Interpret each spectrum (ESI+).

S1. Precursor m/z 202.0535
(202.0534; 21) = C8H12NO3S+ precursor | (188.0378; 100) = C7H10NO3S+ loss of CH2 | (174.0919; 3) | (170.0272; 6) = C7H8NO2S+ loss of CH4O | (160.0755; 10)
Annotation: Ion C8H12NO3S+, likely [M+H]+ of C8H11NO3S; structure open. Class: Azoles. Confidence 0.98. tR 127 s.

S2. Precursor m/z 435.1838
(435.1841; 100) = C17H32NaO11+ precursor | (303.1412; 9) = C12H24NaO7+ | (141.0910; 6) = C8H13O2+ | (121.0653; 1) | (108.0526; 18) | (107.0493; 32) = C7H7O+
Annotation: Ion C17H32NaO11+, likely [M+Na]+ of C17H32O11; structure open. Another ion of the same compound would help confirm this. Confidence 0.92. tR 113 s.

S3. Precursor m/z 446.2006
(267.1586; 4) | (249.1487; 13) | (249.1119; 5) = C14H17O4+ | (231.1385; 9) | (203.1424; 7) | (163.1118; 15) | (145.1014; 11) | (127.0390; 4) = C6H7O3+ | (117.0699; 100) = C9H9+ | (115.0544; 6) = C9H7+ | (97.0286; 4) = C5H5O2+ | (91.0756; 4) | (91.0546; 4) = C7H7+ | (85.0285; 5) = C4H5O2+
Annotation: [M+NH4]+ of C20H28O10. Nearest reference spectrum Rosarin, OCC1OC(OCC2OC(OCC=Cc3ccccc3)C(O)C(O)C2O)C(O)C1O; the fit is partial, so an isomer is as likely. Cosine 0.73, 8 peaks. tR 148 s.

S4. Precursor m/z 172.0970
(172.0968; 19) = C8H14NO3+ precursor | (154.1591; 12) | (154.0867; 3) | (148.9770; 7) | (130.9661; 5) | (116.0342; 26) = C4H6NO3+ loss of C4H8 | (112.0756; 11) = C6H10NO+ loss of C2H4O2 | (112.0393; 44) = C5H6NO2+ loss of C3H8O | (104.0342; 31) = C3H6NO3+ loss of C5H8 | (98.0236; 6) = C4H4NO2+ loss of C4H10O | (87.0077; 10) = C3H3O3+ loss of C5H11N | (86.0965; 100) = C5H12N+ loss of C3H2O3 | (84.0810; 8) = C5H10N+ loss of C3H4O3 | (81.0701; 6) = C6H9+ loss of C2H5NO3
Annotation: Ion formula C8H14NO3+; adduct and structure open. Possibly formed in the source. Confidence 1.00. tR 115 s.

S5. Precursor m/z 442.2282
(259.0820; 4) | (245.1385; 27) = C12H21O5+ | (245.0810; 4) | (241.0708; 12) = C11H13O6+ | (227.1286; 8) = C12H19O4+ | (223.0600; 4) = C11H11O5+ | (145.0499; 28) = C6H9O4+ | (133.0496; 34) = C5H9O4+ | (131.1068; 100) = C7H15O2+ | (127.0390; 26) = C6H7O3+ | (115.0392; 33) = C5H7O3+ | (97.0286; 59) = C5H5O2+ | (95.0856; 27) = C7H11+ | (85.0286; 60) = C4H5O2+
Annotation: Ion C18H36NO11+, likely [M+NH4]+ of C18H32O11; structure open. Class: Fatty Acyls. Confidence 1.00. tR 137 s.

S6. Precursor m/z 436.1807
(221.0811; 2) | (203.0702; 2) | (191.0714; 3) | (173.0594; 2) | (149.0234; 2) | (145.0647; 2) | (145.0496; 6) = C6H9O4+ | (133.0492; 3) | (127.0389; 5) = C6H7O3+ | (115.0390; 5) = C5H7O3+ | (107.0492; 100) = C7H7O+ | (97.0285; 10) = C5H5O2+ | (85.0287; 10) = C4H5O2+
Annotation: Ion C18H30NO11+, likely [M+NH4]+ of C18H26O11; structure open. Confidence 0.97. tR 101 s.
Structure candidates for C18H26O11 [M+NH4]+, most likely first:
OCc1ccccc1OC1OC(COC2OCC(O)(CO)C2O)C(O)C(O)C1O: 0.03
OCc1ccc(OC2OC(COC3OCC(O)(CO)C3O)C(O)C(O)C2O)cc1: 0.03
OCC1(O)COC(OCC2OC(OCc3ccc(O)cc3)C(O)C(O)C2O)C1O: 0.03
OCC1OC(OCc2ccc(O)cc2)C(O)C(O)C1(O)C1OCC(O)(CO)C1O: 0.03
other: 0.88

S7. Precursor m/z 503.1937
(311.1270; 10) = C19H19O4+ | (279.1006; 4) | (251.1067; 3) | (187.0757; 16) = C12H11O2+ | (175.0754; 22) = C11H11O2+ | (174.0550; 3) | (163.0755; 100) = C10H11O2+ | (161.0602; 16) = C10H9O2+ | (137.0600; 34) = C8H9O2+ | (131.0493; 44) = C9H7O+ | (105.0699; 4) = C8H9+ | (103.0542; 13) = C8H7+ | (97.0287; 3) | (85.0287; 15) = C4H5O2+
Annotation: Ion formula C26H31O10+; adduct and structure open. Confidence 0.99. tR 134 s.

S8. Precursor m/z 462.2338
(283.1537; 25) = C15H23O5+ | (265.1434; 85) = C15H21O4+ | (247.1329; 100) = C15H19O3+ | (237.1492; 49) = C14H21O3+ | (237.1112; 18) = C13H17O4+ | (219.1381; 82) = C14H19O2+ | (201.1278; 24) = C14H17O+ | (179.1057; 16) = C11H15O2+ | (145.0498; 28) = C6H9O4+ | (133.0647; 17) = C9H9O+ | (133.0498; 15) = C5H9O4+ | (127.0384; 15) = C6H7O3+ | (105.0699; 21) = C8H9+ | (85.0287; 49) = C4H5O2+
Annotation: Ion C21H36NO10+, likely [M+NH4]+ of C21H32O10; structure open. Confidence 0.96. tR 129 s.
Structure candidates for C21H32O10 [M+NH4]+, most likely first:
Cynaroside A, C=C1CCC2C(OC(=O)C2(O)CO)C2C1CC(OC1OC(CO)C(O)C(O)C1O)C2C: 0.16
CC1C(=O)CC23CC(=O)OC2(CC(O)C3C)C1(C)COC1OC(CO)C(O)C(O)C1O: 0.03
other: 0.81

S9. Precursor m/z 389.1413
(389.1419; 100) = C15H26NaO10+ precursor | (345.1519; 75) = C14H26NaO8+ loss of CO2 | (327.1382; 2) | (303.1432; 14) | (249.9368; 2) | (227.0525; 2) | (191.1061; 2) | (149.8962; 2) | (145.1005; 2) | (140.9251; 2) | (124.0916; 2) | (121.0282; 9) = C7H5O2+
Annotation: Ion C15H26NaO10+, likely [M+Na]+ of C15H26O10; structure open. Confidence 0.97. tR 146 s.

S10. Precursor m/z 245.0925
(245.0950; 29) = C13H13N2O3+ precursor | (227.1039; 6) | (227.0821; 45) = C13H11N2O2+ loss of H2O | (201.1026; 16) = C12H13N2O+ loss of CO2 | (200.0701; 5) = C12H10NO2+ loss of CH3NO | (199.1121; 5) | (185.0710; 41) = C11H9N2O+ loss of C2H4O2 | (184.0759; 21) = C12H10NO+ loss of CH3NO2 | (181.0870; 4) | (160.0759; 4) = C10H10NO+ loss of C3H3NO2 | (159.0919; 100) = C10H11N2+ loss of C3H2O3 | (157.1015; 5) = C12H13+ loss of CN2O3 | (156.0806; 4) = C11H10N+ loss of C2H3NO3 | (132.0810; 25) = C9H10N+
Annotation: Ion formula C13H13N2O3+; adduct and structure open. Confidence 1.00. tR 148 s.

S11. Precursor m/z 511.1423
(511.1399; 73) = C21H28NaO13+ precursor | (467.1530; 20) = C20H28NaO11+ loss of CO2 | (395.0935; 4) = C16H20NaO10+ | (377.0853; 22) | (361.1092; 3) | (271.0426; 100) = C9H12NaO8+ | (227.0526; 19) = C8H12NaO6+ | (157.0470; 73) = C5H10NaO4+ | (129.0313; 33) = C7H6NaO+ | (118.0596; 4) | (107.0492; 93) = C7H7O+
Annotation: Ion C21H28NaO13+, likely [M+Na]+ of C21H28O13; structure open. Confidence 0.98. tR 128 s.

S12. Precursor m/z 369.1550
(369.1533; 36) = C18H25O8+ precursor | (207.1191; 4) | (207.1013; 6) = C12H15O3+ | (207.0630; 5) | (171.0811; 12) = C12H11O+ | (145.0495; 3) | (133.0649; 100) = C9H9O+ | (127.0392; 12) = C6H7O3+ | (109.0286; 3) | (105.0702; 8) = C8H9+ | (99.0441; 3) | (97.0286; 14) = C5H5O2+ | (85.0286; 47) = C4H5O2+ | (81.0338; 8) = C5H5O+
Annotation: Ion formula C18H25O8+; adduct and structure open. Confidence 0.99. tR 104 s.

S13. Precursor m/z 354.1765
(354.1722; 7) = C14H28NO9+ precursor | (231.0501; 27) | (159.0291; 14) = C6H7O5+ | (145.0498; 34) = C6H9O4+ | (127.0392; 89) = C6H7O3+ | (121.1014; 11) = C9H13+ | (109.0288; 26) = C6H5O2+ | (105.0184; 100) = C3H5O4+ | (99.0439; 13) = C5H7O2+ | (97.0286; 34) = C5H5O2+ | (95.0858; 11) = C7H11+ | (87.0077; 23) = C3H3O3+ | (85.0286; 70) = C4H5O2+ | (81.0338; 11) = C5H5O+
Annotation: Ion C14H28NO9+, likely [M+NH4]+ of C14H24O9; structure open. Class: Fatty Acyls. Confidence 0.99. tR 150 s.
Structure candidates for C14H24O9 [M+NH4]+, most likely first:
CC(C)CCOC1OC(COC(=O)CC(=O)O)C(O)C(O)C1O (in silico): 0.07
CCCCCOC1OC(COC(=O)CC(=O)O)C(O)C(O)C1O (in silico): 0.05
other: 0.88

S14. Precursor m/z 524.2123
(233.0815; 7) = C13H13O4+ | (221.0810; 7) = C12H13O4+ | (203.0704; 100) = C12H11O3+ | (185.0600; 12) = C12H9O2+ | (175.0755; 3) | (173.0598; 4) = C11H9O2+ | (159.0807; 40) = C11H11O+ | (157.0650; 11) = C11H9O+ | (145.0651; 4) = C10H9O+ | (144.0571; 4) | (131.0855; 16) = C10H11+ | (106.0654; 5) | (97.0285; 4) | (85.0286; 7) = C4H5O2+
Annotation: Ion C25H34NO11+, likely [M+NH4]+ of C25H30O11; structure open. Confidence 0.99. tR 146 s.

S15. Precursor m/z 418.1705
(231.0500; 10) = C9H11O7+ | (221.0811; 50) = C12H13O4+ | (189.0396; 7) = C7H9O6+ | (159.0288; 10) = C6H7O5+ | (149.0235; 100) = C8H5O3+ | (145.0496; 13) = C6H9O4+ | (133.0651; 9) = C9H9O+ | (127.0391; 37) = C6H7O3+ | (109.0286; 12) = C6H5O2+ | (105.0183; 33) = C3H5O4+ | (99.0441; 7) = C5H7O2+ | (97.0286; 12) = C5H5O2+ | (87.0078; 14) = C3H3O3+ | (85.0286; 37) = C4H5O2+
Annotation: Ion C18H28NO10+, likely [M+NH4]+ of C18H24O10; structure open. Confidence 0.96. tR 135 s.

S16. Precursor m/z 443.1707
(281.1359; 12) | (263.1065; 38) = C18H15O2+ | (251.1068; 36) = C17H15O2+ | (245.1200; 3) | (245.0965; 4) | (235.1124; 9) = C17H15O+ | (169.0653; 6) = C12H9O+ | (157.0648; 15) = C11H9O+ | (145.0649; 33) = C10H9O+ | (131.0491; 28) = C9H7O+ | (127.0394; 5) = C6H7O3+ | (107.0493; 100) = C7H7O+ | (97.0286; 3) | (85.0285; 11) = C4H5O2+
Annotation: Ion formula C24H27O8+; adduct and structure open. Confidence 0.93. tR 150 s.
Structure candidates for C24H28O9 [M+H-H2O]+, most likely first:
OCC=Cc1ccc2c(c1)C(CO)C(c1ccc(OC3OC(CO)C(O)C(O)C3O)cc1)O2 (in silico): 0.13
other: 0.87

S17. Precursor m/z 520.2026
(255.1232; 9) = C13H19O5+ | (237.1122; 52) = C13H17O4+ | (179.0487; 13) = C13H7O+ | (163.0756; 100) = C10H11O2+ | (161.0597; 11) = C10H9O2+ | (159.0285; 10) = C6H7O5+ | (148.0520; 19) = C9H8O2+• | (131.0492; 95) = C9H7O+ | (127.0389; 24) = C6H7O3+ | (109.0285; 12) = C6H5O2+ | (107.0491; 18) = C7H7O+ | (105.0183; 8) = C3H5O4+ | (97.0283; 11) = C5H5O2+ | (85.0285; 24) = C4H5O2+
Annotation: Ion C22H34NO13+, likely [M+NH4]+ of C22H30O13; structure open. Confidence 0.99. tR 127 s.
Structure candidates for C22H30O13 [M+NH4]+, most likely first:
COc1cc(C=CCO)ccc1OC(CO)COC1OC(COC(=O)CC(=O)O)C(O)C(O)C1O (in silico): 0.15
other: 0.85

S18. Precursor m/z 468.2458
(306.1384; 7) | (241.0700; 6) = C11H13O6+ | (184.0736; 22) = C9H12O4+• | (157.1224; 100) = C9H17O2+ | (145.0494; 38) = C6H9O4+ | (139.1117; 74) = C9H15O+ | (133.0496; 23) = C5H9O4+ | (127.0392; 40) = C6H7O3+ | (121.1015; 7) = C9H13+ | (115.0389; 24) = C5H7O3+ | (111.1167; 30) = C8H15+ | (109.0285; 7) = C6H5O2+ | (97.0285; 45) = C5H5O2+ | (85.0285; 69) = C4H5O2+
Annotation: Ion C20H38NO11+, likely [M+NH4]+ of C20H34O11; structure open. Confidence 0.98. tR 138 s.

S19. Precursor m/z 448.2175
(251.1655; 9) = C15H23O3+ | (251.1278; 9) = C14H19O4+ | (233.1544; 10) = C15H21O2+ | (205.1587; 11) = C14H21O+ | (205.1227; 7) = C13H17O2+ | (145.0495; 20) = C6H9O4+ | (133.0499; 8) = C5H9O4+ | (127.0391; 18) = C6H7O3+ | (121.0285; 7) = C7H5O2+ | (119.0856; 100) = C9H11+ | (115.0390; 9) = C5H7O3+ | (97.0285; 18) = C5H5O2+ | (91.0543; 7) = C7H7+ | (85.0286; 28) = C4H5O2+
Annotation: Ion C20H34NO10+, likely [M+NH4]+ of C20H30O10; structure open. Confidence 0.95. tR 149 s.

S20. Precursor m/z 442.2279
(280.1220; 5) | (176.1429; 5) = C12H18N+ | (145.0496; 30) = C6H9O4+ | (133.0497; 19) = C5H9O4+ | (131.1070; 100) = C7H15O2+ | (127.0389; 25) = C6H7O3+ | (115.0389; 27) = C5H7O3+ | (113.0963; 42) = C7H13O+ | (109.0282; 7) = C6H5O2+ | (107.0489; 5) = C7H7O+ | (97.0284; 41) = C5H5O2+ | (95.0857; 17) = C7H11+ | (85.1013; 19) = C6H13+ | (85.0285; 55) = C4H5O2+
Annotation: Ion C18H36NO11+, likely [M+NH4]+ of C18H32O11; structure open. Confidence 0.98. tR 114 s.

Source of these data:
Organism: Cucumis melo
Mass spectrometer: Q Exactive
Study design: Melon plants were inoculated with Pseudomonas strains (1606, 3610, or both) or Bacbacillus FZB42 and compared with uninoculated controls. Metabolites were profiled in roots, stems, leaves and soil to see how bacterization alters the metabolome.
Sample: material: root; treatment: Pseudomonas 1606
Study: bacterized plants
